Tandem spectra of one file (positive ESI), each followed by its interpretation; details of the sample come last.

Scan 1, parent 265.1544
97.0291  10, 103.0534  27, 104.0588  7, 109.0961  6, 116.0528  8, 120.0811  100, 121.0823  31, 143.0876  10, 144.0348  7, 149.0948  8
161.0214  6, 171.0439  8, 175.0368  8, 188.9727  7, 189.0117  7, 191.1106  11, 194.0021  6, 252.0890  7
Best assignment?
C14H21N2O3+; most likely C14H20N2O3 as [M+H]+. No structure assigned. Class: Carboxylic acids and derivatives. tR 1.6 min.
Annotated peaks: 120.0811 C8H10N+; 103.0534 C8H7+; 97.0291 C5H5O2+
Ranked candidates for C14H20N2O3 [M+H]+: Phenylalanylvaline, CC(C)C(NC(=O)C(N)Cc1ccccc1)C(=O)O, p=21%; Valylphenylalanine, CC(C)C(N)C(=O)NC(Cc1ccccc1)C(=O)O, p=4%; something else, p=75%

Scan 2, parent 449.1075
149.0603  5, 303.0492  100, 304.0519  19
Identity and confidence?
Composition C21H21O11+; not identified further. tR 3.4 min.
Annotated peaks: 303.0492 C15H11O7+; 149.0603 C9H9O2+

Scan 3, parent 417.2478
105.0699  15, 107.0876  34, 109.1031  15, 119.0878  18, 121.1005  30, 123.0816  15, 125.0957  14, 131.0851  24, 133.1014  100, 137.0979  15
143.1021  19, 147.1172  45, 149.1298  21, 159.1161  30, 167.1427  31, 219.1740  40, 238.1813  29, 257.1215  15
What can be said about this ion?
Composition C21H37O8+; not identified further. tR 3.7 min.
Annotated peaks: 257.1215 C9H21O8+; 219.1740 C15H23O+; 167.1427 C11H19O+; 159.1161 C12H15+; 147.1172 C11H15+; 133.1014 C10H13+; 131.0851 C10H11+; 125.0957 C8H13O+; 121.1005 C9H13+; 105.0699 C8H9+

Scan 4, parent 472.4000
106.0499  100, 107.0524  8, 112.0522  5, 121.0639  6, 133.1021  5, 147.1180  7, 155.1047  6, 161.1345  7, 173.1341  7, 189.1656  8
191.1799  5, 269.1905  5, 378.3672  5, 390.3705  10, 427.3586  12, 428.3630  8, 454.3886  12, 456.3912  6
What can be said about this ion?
Composition C27H54NO5+; not identified further. tR 8.5 min.
Annotated peaks: 454.3886 C27H52NO4+ (loss of H2O); 390.3705 C26H48NO+ (loss of CH6O4); 191.1799 C14H23+; 121.0639 C8H9O+; 106.0499 C3H8NO3+

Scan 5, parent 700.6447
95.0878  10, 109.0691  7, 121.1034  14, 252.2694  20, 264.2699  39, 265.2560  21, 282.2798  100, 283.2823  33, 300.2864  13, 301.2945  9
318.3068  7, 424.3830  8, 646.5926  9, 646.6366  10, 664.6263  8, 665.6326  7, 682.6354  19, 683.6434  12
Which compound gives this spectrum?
Composition C42H86NO6+; not identified further. tR 11.6 min.
Annotated peaks: 682.6354 C42H84NO5+ (loss of H2O); 282.2798 C18H36NO+; 252.2694 C17H34N+

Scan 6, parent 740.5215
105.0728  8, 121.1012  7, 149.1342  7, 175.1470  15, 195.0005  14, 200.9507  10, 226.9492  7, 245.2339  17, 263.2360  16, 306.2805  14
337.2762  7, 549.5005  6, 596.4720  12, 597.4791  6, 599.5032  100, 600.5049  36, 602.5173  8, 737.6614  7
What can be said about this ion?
Fragments are those of a phosphatidylethanolamine. Mass fits PE 36:4, C41H74NO8P, as [M+H]+. tR 12.2 min.
Annotated peaks: 599.5032 C39H67O4+; 263.2360 C18H31O+; 175.1470 C13H19+; 121.1012 C9H13+

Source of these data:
Sample origin: Atta texana
Instrument: maXis
Material: fungus garden
Extract: dichloromethane-methanol (2:1)
Setting: fungus garden layer A
Method: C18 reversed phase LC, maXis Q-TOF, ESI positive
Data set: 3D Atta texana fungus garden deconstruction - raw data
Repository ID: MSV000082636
